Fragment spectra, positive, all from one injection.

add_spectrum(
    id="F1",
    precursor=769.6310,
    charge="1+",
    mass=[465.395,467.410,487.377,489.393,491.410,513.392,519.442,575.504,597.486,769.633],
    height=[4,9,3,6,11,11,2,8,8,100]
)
Ion C47H86NaO6+, likely [M+Na]+ of C47H86O6; structure open. Class: Glycerolipids. Confidence 0.91. Retention time: 25.9 min.
Peak formulas, by exact mass: 769.633 = C47H86NaO6+ (precursor) | 597.486 = C37H66NaO4+ | 519.442 = C33H59O4+ | 513.392 = C31H54NaO4+ | 491.410 = C31H55O4+ | 467.410 = C29H55O4+ | 465.395 = C29H53O4+

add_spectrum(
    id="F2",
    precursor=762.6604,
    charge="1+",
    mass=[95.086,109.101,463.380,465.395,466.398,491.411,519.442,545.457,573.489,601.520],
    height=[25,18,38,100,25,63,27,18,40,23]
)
Level 3: TG 44:3 | C47H84O6 | [M+NH4]+. Retention time: 25.3 min.
Peak formulas, by exact mass: 601.520 = C39H69O4+ | 573.489 = C37H65O4+ | 545.457 = C35H61O4+ | 519.442 = C33H59O4+ | 491.411 = C31H55O4+ | 465.395 = C29H53O4+ | 463.380 = C29H51O4+ | 109.101 = C8H13+ | 95.086 = C7H11+

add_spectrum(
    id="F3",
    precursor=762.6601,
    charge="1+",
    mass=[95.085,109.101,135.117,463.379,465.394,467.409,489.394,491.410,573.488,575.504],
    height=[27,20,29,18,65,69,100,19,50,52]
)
[M+NH4]+ of TG 44:3, C47H84O6 (rule-based lipid annotation). Sum composition; the individual chains are not resolved. Retention time: 25.4 min.
Peak formulas, by exact mass: 575.504 = C37H67O4+ | 573.488 = C37H65O4+ | 491.410 = C31H55O4+ | 489.394 = C31H53O4+ | 467.409 = C29H55O4+ | 465.394 = C29H53O4+ | 463.379 = C29H51O4+ | 135.117 = C10H15+ | 109.101 = C8H13+ | 95.085 = C7H11+

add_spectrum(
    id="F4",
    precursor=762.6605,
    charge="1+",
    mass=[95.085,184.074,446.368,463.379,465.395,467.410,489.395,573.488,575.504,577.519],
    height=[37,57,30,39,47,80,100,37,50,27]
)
triacylglycerol; TG 44:3; C47H84O6; [M+NH4]+. Retention time: 25.6 min.
Peak formulas, by exact mass: 577.519 = C37H69O4+ | 575.504 = C37H67O4+ | 573.488 = C37H65O4+ | 489.395 = C31H53O4+ | 467.410 = C29H55O4+ | 465.395 = C29H53O4+ | 463.379 = C29H51O4+ | 95.085 = C7H11+

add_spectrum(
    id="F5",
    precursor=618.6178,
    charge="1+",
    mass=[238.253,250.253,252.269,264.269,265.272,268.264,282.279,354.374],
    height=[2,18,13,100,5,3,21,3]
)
Fragments are those of a ceramide. Mass fits Cer 18:1;O2/23:0, C41H81NO3, as [M+H-H2O]+. Retention time: 24.8 min.
Peak formulas, by exact mass: 282.279 = C18H36NO+ | 264.269 = C18H34N+ | 252.269 = C17H34N+ | 250.253 = C17H32N+

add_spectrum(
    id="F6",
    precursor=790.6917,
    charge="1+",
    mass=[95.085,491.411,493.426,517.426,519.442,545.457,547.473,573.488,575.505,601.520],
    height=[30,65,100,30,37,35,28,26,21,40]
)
triacylglycerol; TG 46:3; C49H88O6; [M+NH4]+. Retention time: 26.0 min.
Peak formulas, by exact mass: 601.520 = C39H69O4+ | 575.505 = C37H67O4+ | 573.488 = C37H65O4+ | 547.473 = C35H63O4+ | 545.457 = C35H61O4+ | 519.442 = C33H59O4+ | 517.426 = C33H57O4+ | 493.426 = C31H57O4+ | 491.411 = C31H55O4+ | 95.085 = C7H11+

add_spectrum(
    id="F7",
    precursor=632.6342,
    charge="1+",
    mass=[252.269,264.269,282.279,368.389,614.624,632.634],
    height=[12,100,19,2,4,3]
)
Fragments are those of a ceramide. Mass fits Cer 18:1;O2/24:0, C42H83NO3, as [M+H-H2O]+. Double-bond positions are not determined. Retention time: 25.4 min.
Peak formulas, by exact mass: 632.634 = C42H82NO2+ (precursor) | 282.279 = C18H36NO+ | 264.269 = C18H34N+ | 252.269 = C17H34N+

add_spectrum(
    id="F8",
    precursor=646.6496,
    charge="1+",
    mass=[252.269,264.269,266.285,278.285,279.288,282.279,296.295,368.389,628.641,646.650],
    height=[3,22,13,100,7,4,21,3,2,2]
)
The ion is C43H84NO2+. Class: Sphingolipids. Confidence 0.99. Retention time: 25.4 min.
Peak formulas, by exact mass: 646.650 = C43H84NO2+ (precursor) | 296.295 = C19H38NO+ | 282.279 = C18H36NO+ | 278.285 = C19H36N+ | 266.285 = C18H36N+ | 264.269 = C18H34N+

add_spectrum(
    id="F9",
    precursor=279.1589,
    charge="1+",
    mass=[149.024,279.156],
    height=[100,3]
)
Ion C16H23O4+, likely [M+H]+ of C16H22O4; structure open. Confidence 0.96. Retention time: 25.7 min.
Peak formulas, by exact mass: 149.024 = C8H5O3+
Ranked candidates for C16H22O4 [M+H]+: Dibutyl phthalate, CCCCOC(=O)c1ccccc1C(=O)OCCCC, p=30% | Octyl hydrogen phthalate, CCCCCCCCOC(=O)c1ccccc1C(=O)O, p=6% | Diisobutyl phthalate, CC(C)COC(=O)c1ccccc1C(=O)OCC(C)C, p=5% | not listed, p=59%

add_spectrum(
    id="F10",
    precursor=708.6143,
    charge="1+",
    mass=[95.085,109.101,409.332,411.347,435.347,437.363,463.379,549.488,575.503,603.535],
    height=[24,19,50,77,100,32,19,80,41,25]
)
Level 3: TG 40:2 | C43H78O6 | [M+NH4]+. Retention time: 24.7 min.
Peak formulas, by exact mass: 603.535 = C39H71O4+ | 575.503 = C37H67O4+ | 549.488 = C35H65O4+ | 463.379 = C29H51O4+ | 437.363 = C27H49O4+ | 435.347 = C27H47O4+ | 411.347 = C25H47O4+ | 409.332 = C25H45O4+ | 109.101 = C8H13+ | 95.085 = C7H11+

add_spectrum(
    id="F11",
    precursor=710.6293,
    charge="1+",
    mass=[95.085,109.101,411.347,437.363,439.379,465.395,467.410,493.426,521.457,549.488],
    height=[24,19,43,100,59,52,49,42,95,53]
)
[M+NH4]+ of TG 40:1, C43H80O6 (rule-based lipid annotation). Sum composition; the individual chains are not resolved. Retention time: 25.1 min.
Peak formulas, by exact mass: 549.488 = C35H65O4+ | 521.457 = C33H61O4+ | 493.426 = C31H57O4+ | 467.410 = C29H55O4+ | 465.395 = C29H53O4+ | 439.379 = C27H51O4+ | 437.363 = C27H49O4+ | 411.347 = C25H47O4+ | 109.101 = C8H13+ | 95.085 = C7H11+

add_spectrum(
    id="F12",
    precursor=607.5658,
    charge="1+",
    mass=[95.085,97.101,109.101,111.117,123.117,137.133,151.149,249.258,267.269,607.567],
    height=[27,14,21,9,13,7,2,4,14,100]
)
The ion is C39H75O4+. Class: Glycerolipids. Confidence 1.00. Retention time: 24.9 min.
Peak formulas, by exact mass: 607.567 = C39H75O4+ (precursor) | 267.269 = C18H35O+ | 249.258 = C18H33+ | 151.149 = C11H19+ | 137.133 = C10H17+ | 123.117 = C9H15+ | 111.117 = C8H15+ | 109.101 = C8H13+ | 97.101 = C7H13+ | 95.085 = C7H11+

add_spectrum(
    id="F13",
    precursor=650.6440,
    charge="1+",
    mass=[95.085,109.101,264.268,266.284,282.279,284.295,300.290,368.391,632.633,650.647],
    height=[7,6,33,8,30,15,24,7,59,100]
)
[M+H]+ of Cer 18:1;O2/24:0, C42H83NO3 (rule-based lipid annotation). Double-bond positions are not determined. Retention time: 25.1 min.
Peak formulas, by exact mass: 650.647 = C42H84NO3+ (precursor) | 632.633 = C42H82NO2+ | 300.290 = C18H38NO2+ | 284.295 = C18H38NO+ | 282.279 = C18H36NO+ | 266.284 = C18H36N+ | 264.268 = C18H34N+ | 109.101 = C8H13+ | 95.085 = C7H11+

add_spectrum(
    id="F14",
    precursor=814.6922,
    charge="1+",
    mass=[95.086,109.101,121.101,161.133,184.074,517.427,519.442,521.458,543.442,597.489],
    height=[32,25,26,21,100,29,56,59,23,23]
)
Level 3: TG 48:5 | C51H88O6 | [M+NH4]+. Sum composition; the individual chains are not resolved. Retention time: 25.6 min.
Peak formulas, by exact mass: 597.489 = C39H65O4+ | 543.442 = C35H59O4+ | 521.458 = C33H61O4+ | 519.442 = C33H59O4+ | 517.427 = C33H57O4+ | 161.133 = C12H17+ | 121.101 = C9H13+ | 109.101 = C8H13+ | 95.086 = C7H11+

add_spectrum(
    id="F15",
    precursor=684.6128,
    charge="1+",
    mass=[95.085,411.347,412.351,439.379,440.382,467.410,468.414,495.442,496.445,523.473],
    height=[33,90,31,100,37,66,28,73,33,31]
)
Level 3: TG 38:0 | C41H78O6 | [M+NH4]+. Only the total of carbons and double bonds is known. Retention time: 25.1 min.
Peak formulas, by exact mass: 523.473 = C33H63O4+ | 495.442 = C31H59O4+ | 467.410 = C29H55O4+ | 439.379 = C27H51O4+ | 411.347 = C25H47O4+ | 95.085 = C7H11+

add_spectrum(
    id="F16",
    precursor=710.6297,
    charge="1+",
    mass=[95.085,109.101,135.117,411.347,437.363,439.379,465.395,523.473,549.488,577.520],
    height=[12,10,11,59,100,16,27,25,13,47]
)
[M+NH4]+ of TG 40:1, C43H80O6 (rule-based lipid annotation). Retention time: 25.3 min.
Peak formulas, by exact mass: 577.520 = C37H69O4+ | 549.488 = C35H65O4+ | 523.473 = C33H63O4+ | 465.395 = C29H53O4+ | 439.379 = C27H51O4+ | 437.363 = C27H49O4+ | 411.347 = C25H47O4+ | 135.117 = C10H15+ | 109.101 = C8H13+ | 95.085 = C7H11+

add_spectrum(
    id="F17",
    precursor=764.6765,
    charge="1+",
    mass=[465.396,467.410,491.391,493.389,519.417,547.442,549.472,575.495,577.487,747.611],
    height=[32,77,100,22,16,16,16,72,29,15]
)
Lipid: TG 44:2 (C47H86O6, [M+NH4]+). Retention time: 25.9 min.
Peak formulas, by exact mass: 493.389 = C30H53O5+ | 467.410 = C29H55O4+ | 465.396 = C29H53O4+

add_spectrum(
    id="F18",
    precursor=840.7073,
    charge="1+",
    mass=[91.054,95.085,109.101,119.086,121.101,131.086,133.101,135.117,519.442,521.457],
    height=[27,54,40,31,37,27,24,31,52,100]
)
triacylglycerol; TG 50:6; C53H90O6; [M+NH4]+. Sum composition; the individual chains are not resolved. Retention time: 25.9 min.
Peak formulas, by exact mass: 521.457 = C33H61O4+ | 519.442 = C33H59O4+ | 135.117 = C10H15+ | 133.101 = C10H13+ | 131.086 = C10H11+ | 121.101 = C9H13+ | 119.086 = C9H11+ | 109.101 = C8H13+ | 95.085 = C7H11+ | 91.054 = C7H7+

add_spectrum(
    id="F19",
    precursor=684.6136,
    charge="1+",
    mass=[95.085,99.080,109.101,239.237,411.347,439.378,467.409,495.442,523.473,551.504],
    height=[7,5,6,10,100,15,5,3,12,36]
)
[M+NH4]+ of TG 38:0, C41H78O6 (rule-based lipid annotation). Only the total of carbons and double bonds is known. Retention time: 25.2 min.
Peak formulas, by exact mass: 551.504 = C35H67O4+ | 523.473 = C33H63O4+ | 467.409 = C29H55O4+ | 439.378 = C27H51O4+ | 411.347 = C25H47O4+ | 239.237 = C16H31O+ | 109.101 = C8H13+ | 99.080 = C6H11O+ | 95.085 = C7H11+

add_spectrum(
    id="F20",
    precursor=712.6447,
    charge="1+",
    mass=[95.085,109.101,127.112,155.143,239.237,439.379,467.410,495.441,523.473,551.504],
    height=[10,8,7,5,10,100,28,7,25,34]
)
[M+NH4]+ of TG 40:0, C43H82O6 (rule-based lipid annotation). Only the total of carbons and double bonds is known. Retention time: 25.9 min.
Peak formulas, by exact mass: 551.504 = C35H67O4+ | 523.473 = C33H63O4+ | 495.441 = C31H59O4+ | 467.410 = C29H55O4+ | 439.379 = C27H51O4+ | 239.237 = C16H31O+ | 155.143 = C10H19O+ | 127.112 = C8H15O+ | 109.101 = C8H13+ | 95.085 = C7H11+

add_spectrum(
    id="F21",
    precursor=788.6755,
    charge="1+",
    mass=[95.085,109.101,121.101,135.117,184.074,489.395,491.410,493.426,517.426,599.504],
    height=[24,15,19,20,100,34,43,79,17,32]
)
Lipid: TG 46:4 (C49H86O6, [M+NH4]+). Only the total of carbons and double bonds is known. Retention time: 25.5 min.
Peak formulas, by exact mass: 599.504 = C39H67O4+ | 517.426 = C33H57O4+ | 493.426 = C31H57O4+ | 491.410 = C31H55O4+ | 489.395 = C31H53O4+ | 135.117 = C10H15+ | 121.101 = C9H13+ | 109.101 = C8H13+ | 95.085 = C7H11+

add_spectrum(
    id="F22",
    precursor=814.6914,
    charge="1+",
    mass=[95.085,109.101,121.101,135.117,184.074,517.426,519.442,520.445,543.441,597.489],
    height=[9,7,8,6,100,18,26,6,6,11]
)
triacylglycerol; TG 48:5; C51H88O6; [M+NH4]+. Retention time: 25.5 min.
Peak formulas, by exact mass: 597.489 = C39H65O4+ | 543.441 = C35H59O4+ | 519.442 = C33H59O4+ | 517.426 = C33H57O4+ | 135.117 = C10H15+ | 121.101 = C9H13+ | 109.101 = C8H13+ | 95.085 = C7H11+

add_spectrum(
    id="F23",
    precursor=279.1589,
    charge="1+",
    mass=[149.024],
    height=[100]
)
Ion C16H23O4+, likely [M+H]+ of C16H22O4; structure open. Confidence 0.94. Retention time: 24.6 min.
Peak formulas, by exact mass: 149.024 = C8H5O3+
Ranked candidates for C16H22O4 [M+H]+: Dibutyl phthalate, CCCCOC(=O)c1ccccc1C(=O)OCCCC, p=29% | Diisobutyl phthalate, CC(C)COC(=O)c1ccccc1C(=O)OCC(C)C, p=7% | Octyl hydrogen phthalate, CCCCCCCCOC(=O)c1ccccc1C(=O)O, p=7% | not listed, p=57%

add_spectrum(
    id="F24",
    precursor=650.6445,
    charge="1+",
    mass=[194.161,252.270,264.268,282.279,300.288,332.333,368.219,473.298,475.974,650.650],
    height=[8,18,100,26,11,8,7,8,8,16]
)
[M+H]+ of Cer 18:1;O2/24:0, C42H83NO3 (rule-based lipid annotation). Double-bond positions are not determined. Retention time: 25.2 min.
Peak formulas, by exact mass: 650.650 = C42H84NO3+ (precursor) | 282.279 = C18H36NO+ | 264.268 = C18H34N+

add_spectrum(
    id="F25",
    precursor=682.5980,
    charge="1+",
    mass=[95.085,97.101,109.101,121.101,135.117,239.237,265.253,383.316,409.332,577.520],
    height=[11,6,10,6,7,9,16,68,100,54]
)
Level 3: TG 38:1 | C41H76O6 | [M+NH4]+. Only the total of carbons and double bonds is known. Retention time: 24.6 min.
Peak formulas, by exact mass: 577.520 = C37H69O4+ | 409.332 = C25H45O4+ | 383.316 = C23H43O4+ | 265.253 = C18H33O+ | 239.237 = C16H31O+ | 135.117 = C10H15+ | 121.101 = C9H13+ | 109.101 = C8H13+ | 97.101 = C7H13+ | 95.085 = C7H11+

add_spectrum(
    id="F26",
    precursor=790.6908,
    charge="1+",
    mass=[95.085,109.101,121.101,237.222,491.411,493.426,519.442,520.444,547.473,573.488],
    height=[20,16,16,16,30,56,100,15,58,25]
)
[M+NH4]+ of TG 46:3, C49H88O6 (rule-based lipid annotation). Retention time: 25.8 min.
Peak formulas, by exact mass: 573.488 = C37H65O4+ | 547.473 = C35H63O4+ | 519.442 = C33H59O4+ | 493.426 = C31H57O4+ | 491.411 = C31H55O4+ | 237.222 = C16H29O+ | 121.101 = C9H13+ | 109.101 = C8H13+ | 95.085 = C7H11+

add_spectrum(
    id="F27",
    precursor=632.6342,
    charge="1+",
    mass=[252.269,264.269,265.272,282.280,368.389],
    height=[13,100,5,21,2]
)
Head-group and chain ions give ceramide: Cer 18:1;O2/24:0, C42H83NO3, [M+H-H2O]+. Retention time: 25.2 min.
Peak formulas, by exact mass: 282.280 = C18H36NO+ | 264.269 = C18H34N+ | 252.269 = C17H34N+

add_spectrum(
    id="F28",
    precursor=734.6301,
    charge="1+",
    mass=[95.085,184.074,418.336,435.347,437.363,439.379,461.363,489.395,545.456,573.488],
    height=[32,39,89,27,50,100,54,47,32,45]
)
Lipid: TG 42:3 (C45H80O6, [M+NH4]+). Sum composition; the individual chains are not resolved. Retention time: 24.7 min.
Peak formulas, by exact mass: 573.488 = C37H65O4+ | 545.456 = C35H61O4+ | 489.395 = C31H53O4+ | 461.363 = C29H49O4+ | 439.379 = C27H51O4+ | 437.363 = C27H49O4+ | 435.347 = C27H47O4+ | 95.085 = C7H11+

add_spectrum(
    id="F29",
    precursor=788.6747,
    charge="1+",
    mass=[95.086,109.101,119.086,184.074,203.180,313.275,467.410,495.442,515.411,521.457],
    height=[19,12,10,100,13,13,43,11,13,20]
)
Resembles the [M+NH4]+ spectrum of TG 50:5 (m/z 842.7232); the precursor differs by -C4H6. So [M+NH4]+ of C49H86O6. Treat the relationship as a lead only. Retention time: 25.7 min.
Peak formulas, by exact mass: 521.457 = C33H61O4+ | 515.411 = C33H55O4+ | 495.442 = C31H59O4+ | 467.410 = C29H55O4+ | 203.180 = C15H23+ | 184.074 = C9H12O4+• | 119.086 = C9H11+ | 109.101 = C8H13+ | 95.086 = C7H11+

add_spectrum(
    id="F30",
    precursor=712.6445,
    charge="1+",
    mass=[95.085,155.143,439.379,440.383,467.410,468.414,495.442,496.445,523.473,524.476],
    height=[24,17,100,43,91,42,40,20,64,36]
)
Level 3: TG 40:0 | C43H82O6 | [M+NH4]+. Retention time: 25.7 min.
Peak formulas, by exact mass: 523.473 = C33H63O4+ | 495.442 = C31H59O4+ | 467.410 = C29H55O4+ | 439.379 = C27H51O4+ | 155.143 = C10H19O+ | 95.085 = C7H11+

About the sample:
Organism or sample type: Homo sapiens
Instrument: LTQ Velos ETD
Sample: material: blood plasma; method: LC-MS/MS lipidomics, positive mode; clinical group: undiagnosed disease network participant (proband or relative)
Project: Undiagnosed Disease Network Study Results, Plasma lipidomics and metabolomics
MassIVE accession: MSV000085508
